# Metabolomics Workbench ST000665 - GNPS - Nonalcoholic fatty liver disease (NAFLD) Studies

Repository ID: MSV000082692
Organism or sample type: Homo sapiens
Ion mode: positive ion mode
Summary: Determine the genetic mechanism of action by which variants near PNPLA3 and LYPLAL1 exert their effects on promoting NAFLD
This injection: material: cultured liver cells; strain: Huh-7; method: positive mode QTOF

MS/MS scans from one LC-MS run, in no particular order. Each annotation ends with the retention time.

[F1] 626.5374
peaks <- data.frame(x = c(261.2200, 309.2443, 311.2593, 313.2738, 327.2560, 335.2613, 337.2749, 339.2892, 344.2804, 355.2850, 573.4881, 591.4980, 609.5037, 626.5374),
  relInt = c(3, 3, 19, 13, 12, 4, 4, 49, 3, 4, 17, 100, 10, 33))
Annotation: Likely formula C37H68O6 ([M+NH4]+, ion C37H72NO6+). Likely class: Glycerolipids. Eluted at 6.0 min.
Peak assignments: 626.5374 = precursor; 591.4980 = C37H67O5+ (loss of H2O + NH3); 573.4881 = C37H65O4+ (loss of 2 H2O + NH3); 355.2850 = C21H39O4+; 339.2892 = C21H39O3+; 337.2749 = C21H37O3+; 327.2560 = C22H33NO+•; 313.2738 = C19H37O3+; 311.2593 = C19H35O3+

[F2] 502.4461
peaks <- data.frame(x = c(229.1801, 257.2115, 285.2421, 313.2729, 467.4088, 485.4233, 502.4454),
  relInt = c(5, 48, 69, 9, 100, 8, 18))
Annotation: Level 3: DG 12:0_14:0 | C29H56O5 | [M+NH4]+. The spectrum gives chain length, not branching or attachment site. Eluted at 6.1 min.
Peak assignments: 502.4454 = precursor; 485.4233 = C29H57O5+ (loss of NH3); 467.4088 = C29H55O4+ (loss of H2O + NH3); 313.2729 = C19H37O3+ (loss of C10H23NO2); 285.2421 = C17H33O3+; 257.2115 = C15H29O3+; 229.1801 = C13H25O3+

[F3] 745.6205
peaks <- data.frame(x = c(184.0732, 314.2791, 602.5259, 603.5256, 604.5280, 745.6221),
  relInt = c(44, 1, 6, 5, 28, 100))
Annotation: [M+H]+ of SM 37:1;O2, C42H85N2O6P (rule-based lipid annotation). Sum composition; the individual chains are not resolved. Eluted at 6.8 min.
Peak assignments: 745.6221 = precursor; 602.5259 = C35H73NO4P+ (loss of C7H13NO2); 184.0732 = C5H15NO4P+

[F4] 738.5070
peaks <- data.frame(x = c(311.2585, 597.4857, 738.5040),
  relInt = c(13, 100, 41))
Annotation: Fragments are those of a phosphatidylethanolamine. Mass fits PE 36:5, C41H72NO8P, as [M+H]+. Eluted at 5.9 min.
Peak assignments: 738.5040 = precursor; 311.2585 = C19H35O3+

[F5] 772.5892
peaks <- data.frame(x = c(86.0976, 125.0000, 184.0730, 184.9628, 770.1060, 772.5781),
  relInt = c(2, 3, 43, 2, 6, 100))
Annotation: Composition C43H83NO8P+; not identified further. Likely class: Glycerophospholipids. Eluted at 6.6 min.
Peak assignments: 772.5781 = precursor; 184.0730 = C5H15NO4P+; 125.0000 = C2H6O4P+

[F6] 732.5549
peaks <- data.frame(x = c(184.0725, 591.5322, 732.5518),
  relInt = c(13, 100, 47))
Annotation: Composition C40H79NO8P+; not identified further. Likely class: Glycerophospholipids. Eluted at 7.2 min.
Peak assignments: 732.5518 = precursor; 591.5322 = C38H71O4+ (loss of C2H8NO4P); 184.0725 = C5H15NO4P+

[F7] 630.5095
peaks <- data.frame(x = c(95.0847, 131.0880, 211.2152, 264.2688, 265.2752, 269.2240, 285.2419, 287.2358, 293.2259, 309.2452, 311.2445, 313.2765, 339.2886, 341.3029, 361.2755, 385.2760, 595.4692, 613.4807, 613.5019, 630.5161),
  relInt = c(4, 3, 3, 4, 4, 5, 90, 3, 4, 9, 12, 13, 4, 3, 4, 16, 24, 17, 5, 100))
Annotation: DG 14:0_22:6, C39H64O5, [M+NH4]+; diacylglycerol by its class-specific fragments. Eluted at 6.9 min.
Peak assignments: 630.5161 = precursor; 613.4807 = C39H65O5+ (loss of NH3); 385.2760 = C25H37O3+; 339.2886 = C21H39O3+; 309.2452 = C22H31N+•; 293.2259 = C22H29+; 285.2419 = C17H33O3+; 264.2688 = C18H34N+; 95.0847 = C7H11+

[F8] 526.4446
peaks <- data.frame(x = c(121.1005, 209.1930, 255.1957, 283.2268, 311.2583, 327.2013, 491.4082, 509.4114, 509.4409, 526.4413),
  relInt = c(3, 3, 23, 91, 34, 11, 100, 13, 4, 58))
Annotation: diacylglycerol; DG 28:2; C31H56O5; [M+NH4]+. Only the total of carbons and double bonds is known. Eluted at 5.7 min.
Peak assignments: 491.4082 = C31H55O4+ (loss of H2O + NH3); 311.2583 = C19H35O3+; 283.2268 = C17H31O3+; 255.1957 = C15H27O3+

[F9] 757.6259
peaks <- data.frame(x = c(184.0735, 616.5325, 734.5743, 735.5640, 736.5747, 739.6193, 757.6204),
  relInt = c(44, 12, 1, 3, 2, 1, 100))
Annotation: SM 38:2;O2, C43H85N2O6P, [M+H]+; sphingomyelin by its class-specific fragments. Sum composition; the individual chains are not resolved. Eluted at 6.8 min.
Peak assignments: 757.6204 = precursor; 184.0735 = C5H15NO4P+

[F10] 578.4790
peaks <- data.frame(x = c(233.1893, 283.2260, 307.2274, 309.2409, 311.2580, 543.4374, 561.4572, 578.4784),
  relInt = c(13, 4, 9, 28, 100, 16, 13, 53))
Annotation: Level 3: DG 32:4 | C35H60O5 | [M+NH4]+. Only the total of carbons and double bonds is known. Eluted at 6.5 min.
Peak assignments: 578.4784 = precursor; 311.2580 = C19H35O3+; 307.2274 = C19H31O3+; 283.2260 = C17H31O3+; 233.1893 = C16H25O+

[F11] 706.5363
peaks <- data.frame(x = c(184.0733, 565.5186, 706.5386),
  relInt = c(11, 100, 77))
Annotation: Composition C38H77NO8P+; not identified further. Likely class: Glycerophospholipids. Eluted at 7.0 min.
Peak assignments: 706.5386 = precursor; 565.5186 = C36H69O4+ (loss of C2H8NO4P); 184.0733 = C5H15NO4P+

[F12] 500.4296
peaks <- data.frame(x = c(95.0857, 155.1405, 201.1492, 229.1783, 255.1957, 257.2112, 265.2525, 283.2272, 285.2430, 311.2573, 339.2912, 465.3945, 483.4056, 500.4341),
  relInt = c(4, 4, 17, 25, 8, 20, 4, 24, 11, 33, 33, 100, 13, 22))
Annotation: diacylglycerol; DG 26:1; C29H54O5; [M+NH4]+. Eluted at 5.6 min.
Peak assignments: 500.4341 = precursor; 483.4056 = C29H55O5+ (loss of NH3); 465.3945 = C29H53O4+ (loss of H2O + NH3); 339.2912 = C21H39O3+ (loss of C8H19NO2); 311.2573 = C19H35O3+ (loss of C10H23NO2); 285.2430 = C17H33O3+; 283.2272 = C17H31O3+; 265.2525 = C18H33O+; 257.2112 = C15H29O3+; 255.1957 = C15H27O3+; 201.1492 = C11H21O3+

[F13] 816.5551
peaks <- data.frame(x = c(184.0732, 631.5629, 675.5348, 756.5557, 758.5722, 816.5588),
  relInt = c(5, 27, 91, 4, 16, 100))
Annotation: Formula only (level 4): ion C47H79NO8P+; adduct uncertain. Eluted at 6.7 min.
Peak assignments: 816.5588 = precursor; 184.0732 = C5H15NO4P+

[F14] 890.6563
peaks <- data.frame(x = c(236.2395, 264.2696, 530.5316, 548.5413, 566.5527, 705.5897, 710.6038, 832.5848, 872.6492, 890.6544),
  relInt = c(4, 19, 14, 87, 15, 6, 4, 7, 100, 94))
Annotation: Likely formula C48H91NO13 ([M+H]+, ion C48H92NO13+). Likely class: Sphingolipids. Eluted at 6.6 min.
Peak assignments: 890.6544 = precursor; 872.6492 = C48H90NO12+ (loss of H2O); 832.5848 = C44H82NO13+ (loss of C4H10); 705.5897 = C40H81O9+ (loss of C8H11NO4); 566.5527 = C36H72NO3+; 548.5413 = C36H70NO2+; 530.5316 = C36H68NO+; 264.2696 = C18H34N+

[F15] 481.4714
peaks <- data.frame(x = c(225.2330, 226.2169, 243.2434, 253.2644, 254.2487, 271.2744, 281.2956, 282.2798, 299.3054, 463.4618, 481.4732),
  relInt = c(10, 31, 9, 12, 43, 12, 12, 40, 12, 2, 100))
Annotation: Composition C30H61N2O2+; not identified further. Eluted at 5.8 min.
Peak assignments: 481.4732 = precursor; 463.4618 = C30H59N2O+ (loss of H2O); 299.3054 = C18H39N2O+ (loss of C12H22O); 282.2798 = C18H36NO+ (loss of C12H25NO); 281.2956 = C18H37N2+; 271.2744 = C16H35N2O+; 254.2487 = C16H32NO+; 253.2644 = C16H33N2+; 243.2434 = C14H31N2O+; 226.2169 = C14H28NO+; 225.2330 = C14H29N2+

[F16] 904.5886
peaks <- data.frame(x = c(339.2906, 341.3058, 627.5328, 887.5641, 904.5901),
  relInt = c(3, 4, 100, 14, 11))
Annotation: PI 38:4, C47H83O13P, [M+NH4]+; phosphatidylinositol by its class-specific fragments. Sum composition; the individual chains are not resolved. Eluted at 5.8 min.
Peak assignments: 904.5901 = precursor; 887.5641 = C47H84O13P+ (loss of NH3); 627.5328 = C41H71O4+; 341.3058 = C21H41O3+

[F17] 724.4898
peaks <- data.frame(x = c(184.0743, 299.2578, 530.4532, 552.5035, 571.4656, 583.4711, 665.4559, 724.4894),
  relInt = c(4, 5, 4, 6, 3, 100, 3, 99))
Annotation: Level 3: PE 35:5 | C40H70NO8P | [M+H]+. Sum composition; the individual chains are not resolved. Eluted at 5.7 min.
Peak assignments: 724.4894 = precursor; 299.2578 = C18H35O3+

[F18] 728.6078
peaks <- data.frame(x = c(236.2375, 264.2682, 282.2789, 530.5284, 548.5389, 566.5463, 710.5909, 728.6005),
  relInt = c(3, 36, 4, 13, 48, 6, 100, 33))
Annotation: HexCer 18:1;O2/18:0, C42H81NO8, [M+H]+; hexosylceramide by its class-specific fragments. Eluted at 6.9 min.
Peak assignments: 728.6005 = precursor; 710.5909 = C42H80NO7+ (loss of H2O); 548.5389 = C36H70NO2+ (loss of C6H12O6); 530.5284 = C36H68NO+ (loss of C6H14O7); 282.2789 = C18H36NO+; 264.2682 = C18H34N+

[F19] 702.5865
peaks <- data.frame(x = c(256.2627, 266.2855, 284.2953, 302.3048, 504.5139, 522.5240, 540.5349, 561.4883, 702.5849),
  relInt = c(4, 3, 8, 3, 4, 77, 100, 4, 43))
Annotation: Level 3: C40H79NO8 | [M+H]+ | HexCer 34:0;O2 or isomer. Eluted at 6.5 min.
Peak assignments: 702.5849 = precursor; 540.5349 = C34H70NO3+ (loss of C6H10O5); 522.5240 = C34H68NO2+ (loss of C6H12O6); 504.5139 = C34H66NO+ (loss of C6H14O7); 284.2953 = C18H38NO+; 266.2855 = C18H36N+; 256.2627 = C16H34NO+

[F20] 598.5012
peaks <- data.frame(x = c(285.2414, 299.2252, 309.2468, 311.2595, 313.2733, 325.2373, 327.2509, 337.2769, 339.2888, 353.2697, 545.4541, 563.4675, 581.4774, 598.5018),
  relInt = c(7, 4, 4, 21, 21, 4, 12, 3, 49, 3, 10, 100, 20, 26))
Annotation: Likely formula C35H64O6 ([M+NH4]+, ion C35H68NO6+). Likely class: Glycerolipids. Eluted at 5.6 min.
Peak assignments: 598.5018 = precursor; 581.4774 = C35H65O6+ (loss of NH3); 563.4675 = C35H63O5+ (loss of H2O + NH3); 545.4541 = C35H61O4+ (loss of 2 H2O + NH3); 339.2888 = C21H39O3+; 313.2733 = C19H37O3+; 311.2595 = C19H35O3+; 285.2414 = C17H33O3+

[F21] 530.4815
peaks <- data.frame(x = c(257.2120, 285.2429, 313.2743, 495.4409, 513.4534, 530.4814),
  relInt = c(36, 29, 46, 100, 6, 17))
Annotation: Best ion formula, uncertain: C31H64NO5+. Eluted at 6.9 min.
Peak assignments: 530.4814 = precursor; 513.4534 = C31H61O5+ (loss of NH3); 495.4409 = C31H59O4+ (loss of H2O + NH3); 313.2743 = C19H37O3+; 285.2429 = C17H33O3+; 257.2120 = C15H29O3+

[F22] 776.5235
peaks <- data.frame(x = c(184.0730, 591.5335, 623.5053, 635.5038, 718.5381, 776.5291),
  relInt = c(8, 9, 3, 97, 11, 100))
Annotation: Composition C44H75NO8P+; not identified further. Likely class: Glycerophospholipids. Eluted at 6.2 min.
Peak assignments: 776.5291 = precursor; 635.5038 = C42H67O4+ (loss of C2H8NO4P); 591.5335 = C38H71O4+ (loss of C6H4NO4P); 184.0730 = C5H15NO4P+
